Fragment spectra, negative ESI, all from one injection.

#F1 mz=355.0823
very strong: m/z 311.093 [C18H15O5- loss of CO2], 121.030 [C7H5O2-]
strong: m/z 355.083 [precursor], 119.050 [C8H7O-]
medium: m/z 312.095, 163.040 [C9H7O3-], 122.033
Assignment: Ion C19H15O7-, likely [M-H]- of C19H16O7; structure open. Collision energy 27.5.
Ranked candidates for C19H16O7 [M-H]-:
- 4-[2-(4-acetylbenzoyl)oxyethoxycarbonyl]benzoic acid, CC(=O)c1ccc(C(=O)OCCOC(=O)c2ccc(C(=O)O)cc2)cc1: 0.28
- something else: 0.72

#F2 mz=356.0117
very strong: m/z 61.988
medium: m/z 143.000 [C6H7S2-]
Assignment: Formula only (level 4): ion C10H14NO9S2-; adduct uncertain. Collision energy 27.5.

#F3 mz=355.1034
very strong: m/z 223.061 [C11H11O5-], 149.024 [C8H5O3-], 164.048 [C9H8O3-•], 106.066
strong: m/z 150.056, 121.030 [C7H5O2-]
medium: m/z 194.046, 149.045 [C5H9O5-], 224.065, 164.069, 147.045 [C9H7O2-], 192.067, 179.071 [C10H11O3-], 150.029
weak: m/z 165.051, 59.014, 71.014, 89.025
Assignment: Ion C16H19O9-, likely [M-H]- of C16H20O9; structure open. Likely class: Cinnamic acids and derivatives. Collision energy 27.5.

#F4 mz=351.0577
very strong: m/z 217.018 [C8H9O5S-]
strong: m/z 137.010, 73.012 [C3H5S-], 111.930, 101.007 [C4H5OS-], 104.984, 79.957, 63.945, 64.952 [HS2-]
medium: m/z 113.925, 59.014 [C2H3O2-], 85.030 [C4H5O2-], 218.021, 258.959, 70.996 [C3H3S-], 144.996 [C5H5O3S-], 105.038 [C4H9OS-], 260.955
Assignment: Level 4: C13H20O7S2 | [M-H]-. Collision energy 27.5.

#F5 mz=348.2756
very strong: m/z 59.014 [C2H3O2-]
weak: m/z 138.038
Assignment: Ion formula C18H38NO5-; adduct and structure open. Collision energy 27.5.
Ranked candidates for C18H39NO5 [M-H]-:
- 6-(dodecylamino)hexane-1,2,3,4,5-pentol, CCCCCCCCCCCCNCC(O)C(O)C(O)C(O)CO: 0.11
- something else: 0.89

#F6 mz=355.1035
very strong: m/z 175.040 [C10H7O3-], 160.017
medium: m/z 193.051 [C10H9O4-], 132.022, 134.037, 59.014 [C2H3O2-], 176.044, 355.104 [precursor], 217.050 [C12H9O4-], 71.014 [C3H3O2-]
weak: m/z 161.020, 89.024, 235.061
Assignment: Ion C16H19O9-, likely [M-H]- of C16H20O9; structure open. Likely class: Cinnamic acids and derivatives. Collision energy 27.5.
Ranked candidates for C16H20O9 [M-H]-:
- COc1cc(C=CC(=O)OC2C(O)OC(CO)C(O)C2O)ccc1O: 0.47
- HY-N2723, COc1cc(C=CC(=O)OCC2OC(O)C(O)C(O)C2O)ccc1O: 0.04
- Feruloyl Hexoside, COc1cc(C=CC(=O)OC2OC(CO)C(O)C(O)C2O)ccc1O: 0.04
- something else: 0.45

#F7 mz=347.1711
very strong: m/z 167.108 [C10H15O2-], 347.171 [precursor]
strong: m/z 59.014 [C2H3O2-], 71.014 [C3H3O2-], 185.118 [C10H17O3-], 89.024 [C3H5O3-], 101.024 [C4H5O3-]
medium: m/z 119.035 [C4H7O4-], 113.025 [C5H5O3-], 139.113 [C9H15O-], 168.111, 72.993 [C2HO3-], 85.030 [C4H5O2-]
Assignment: Ion formula C16H27O8-; adduct and structure open. Collision energy 27.5.

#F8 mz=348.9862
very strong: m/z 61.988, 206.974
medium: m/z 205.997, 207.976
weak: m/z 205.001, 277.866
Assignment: Not annotated. Collision energy 27.5.

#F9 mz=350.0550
very strong: m/z 89.007 [C3H5OS-], 142.999 [C5H3O5-]
strong: m/z 176.039 [C6H10NO3S-], 70.996 [C3H3S-], 105.002 [C3H5O2S-], 173.009 [C6H5O6-]
medium: m/z 112.988 [C4HO4-], 71.014 [C3H3O2-], 63.962, 99.009 [C4H3O3-], 80.967
Assignment: Formula only (level 4): C12H17NO9S, [M-H]-. Collision energy 27.5.

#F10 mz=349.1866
very strong: m/z 59.014 [C2H3O2-], 71.014 [C3H3O2-], 89.024 [C3H5O3-], 101.024 [C4H5O3-]
strong: m/z 113.025 [C5H5O3-], 349.187 [precursor], 119.035 [C4H7O4-], 85.030 [C4H5O2-], 161.046 [C6H9O5-], 179.056 [C6H11O6-]
medium: m/z 73.030 [C3H5O2-], 187.134 [C10H19O3-], 143.035 [C6H7O4-], 83.014 [C4H3O2-], 72.993 [C2HO3-], 58.006, 95.014 [C5H3O2-], 131.035 [C5H7O4-]
Assignment: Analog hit: 2-(6-hydroxy-2,6-dimethylocta-2,7-dienoxy)-6-(hydroxymethyl)oxane-3,4,5-triol | C=CC(C)(O)CCC=C(C)COC1OC(CO)C(O)C(O)C1O | [M-H]- | delta +18.0106 | +H2O. That gives C16H29O8-. Probably water added: a hydrated form, or a less dehydrated ion of the same compound; the site is not known. Collision energy 27.5.

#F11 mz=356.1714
very strong: m/z 61.988
strong: m/z 133.030 [C8H5O2-]
medium: m/z 69.952, 342.111, 121.030 [C7H5O2-]
weak: m/z 134.037, 95.917, 177.020, 73.012
Assignment: Ion formula C17H26NO7-; adduct and structure open. Collision energy 27.5.

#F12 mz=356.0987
very strong: m/z 106.066 [C7H8N-]
strong: m/z 150.056 [C8H8NO2-], 194.046 [C9H8NO4-]
medium: m/z 164.072 [C9H10NO2-], 356.099 [precursor], 192.067 [C10H10NO3-], 108.082 [C7H10N-], 107.070
weak: m/z 236.056, 296.078
Assignment: Ion C15H18NO9-, likely [M-H]- of C15H19NO9; structure open. Collision energy 27.5.

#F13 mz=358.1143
very strong: m/z 108.082 [C7H10N-], 152.072 [C8H10NO2-], 196.061 [C9H10NO4-]
strong: m/z 166.087 [C9H12NO2-]
medium: m/z 238.072 [C11H12NO5-], 194.082 [C10H12NO3-], 358.114 [precursor], 243.124 [C12H19O5-], 298.093 [C13H16NO7- loss of C2H4O2], 161.024 [C9H5O3-], 59.014 [C2H3O2-], 109.085, 153.075
weak: m/z 197.065, 71.014
Assignment: Ion formula C15H20NO9-; adduct and structure open. Collision energy 27.5.

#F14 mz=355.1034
very strong: m/z 193.050 [C10H9O4-], 134.037 [C8H6O2-•]
strong: m/z 178.027 [C9H6O4-•], 149.061 [C9H9O2-]
medium: m/z 175.040 [C10H7O3-], 137.024 [C7H5O3-], 160.016, 85.030 [C4H5O2-], 194.054
weak: m/z 209.030, 135.041
Assignment: Feruloyl Hexoside, COc1cc(C=CC(=O)OC2OC(CO)C(O)C(O)C2O)ccc1O or a close isomer (C16H20O9, [M-H]-). Likely class: Cinnamic acids and derivatives. Collision energy 27.5.
Ranked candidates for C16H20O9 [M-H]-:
- Feruloyl Hexoside, COc1cc(C=CC(=O)OC2OC(CO)C(O)C(O)C2O)ccc1O: 0.41
- something else: 0.59

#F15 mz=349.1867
very strong: m/z 349.187 [precursor], 187.134 [C10H19O3-]
strong: m/z 59.014 [C2H3O2-], 141.129 [C9H17O-], 71.014 [C3H3O2-], 89.024 [C3H5O3-]
medium: m/z 101.024 [C4H5O3-], 113.024 [C5H5O3-], 119.035 [C4H7O4-], 169.123 [C10H17O2-], 188.137
weak: m/z 85.029 [C4H5O2-], 111.930, 72.993, 83.014, 142.132, 183.139, 95.014
Assignment: Ion formula C16H29O8-; adduct and structure open. Collision energy 27.5.

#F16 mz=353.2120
very strong: m/z 353.212 [precursor], 163.113 [C11H15O-], 177.092 [C11H13O2-]
medium: m/z 164.116, 96.960, 178.096
Assignment: Ion C23H29O3-, likely [M-H]- of C23H30O3; structure open. Likely class: Benzene and substituted derivatives. Collision energy 27.5.
Ranked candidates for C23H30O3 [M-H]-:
- Cc1cc(Cc2cc(C)cc(C(C)(C)C=O)c2O)c(O)c(C(C)(C)C)c1 (in silico): 0.10
- Cc1cc(C(C)(C)C)cc(Cc2cc(C(C)(C)C)cc(C=O)c2O)c1O: 0.09
- Cc1cc(Cc2cc(C=O)cc(C(C)(C)C)c2O)c(O)c(C(C)(C)C)c1 (in silico): 0.04
- bis(3-tert-butyl-2-hydroxy-5-methylphenyl)methanone, Cc1cc(C(=O)c2cc(C)cc(C(C)(C)C)c2O)c(O)c(C(C)(C)C)c1: 0.03
- something else: 0.74

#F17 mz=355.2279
very strong: m/z 355.228 [precursor], 340.204 [C22H28O3-•], 179.108 [C11H15O2-], 177.092 [C11H13O2-], 163.113 [C11H15O-], 298.157 [C19H22O3-•]
strong: m/z 337.217 [C23H29O2- loss of H2O], 135.045 [C8H7O2-], 178.100 [C11H14O2-•], 164.084 [C10H12O2-•], 191.108 [C12H15O2-]
medium: m/z 341.207, 122.037 [C7H6O2-•], 165.092 [C10H13O2-], 149.097 [C10H13O-], 161.097 [C11H13O-], 180.111, 193.087 [C11H13O3-]
Assignment: Ion C23H31O3-, likely [M-H]- of C23H32O3; structure open. Collision energy 27.5.

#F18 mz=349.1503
very strong: m/z 59.014 [C2H3O2-]
weak: m/z 71.014, 89.025
Assignment: Ion formula C15H25O9-; adduct and structure open. Collision energy 27.5.

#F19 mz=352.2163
very strong: m/z 352.216 [precursor], 96.960 [HO4S-]
medium: m/z 79.957, 95.952, 152.002 [C3H6NO4S-]
weak: m/z 308.191, 59.014
Assignment: Ion C16H34NO5S-, likely [M-H]- of C16H35NO5S; structure open. Likely class: Organic sulfuric acids and derivatives. Collision energy 27.5.
Ranked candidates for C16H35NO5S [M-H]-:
- CCCCCCCCCCCCN(CCO)CCOS(=O)(=O)O (in silico): 0.20
- something else: 0.80

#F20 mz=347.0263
very strong: m/z 173.009 [C6H5O6-], 112.988 [C4HO4-]
strong: m/z 142.999 [C5H3O5-], 99.009 [C4H3O3-], 85.030 [C4H5O2-]
medium: m/z 247.028, 174.017, 71.014 [C3H3O2-], 111.009 [C5H3O3-], 229.017, 145.014 [C5H5O5-], 261.997, 89.007
weak: m/z 115.004, 59.014, 347.025 [precursor], 83.014
Assignment: Ion formula C12H11O12-; adduct and structure open. Collision energy 27.5.

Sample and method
Species named by the depositors: Allium macrostemon
MS platform: Q Exactive
Data set: Reference metabolome of Allium macrostemon, several tissues, redundant spectra removed
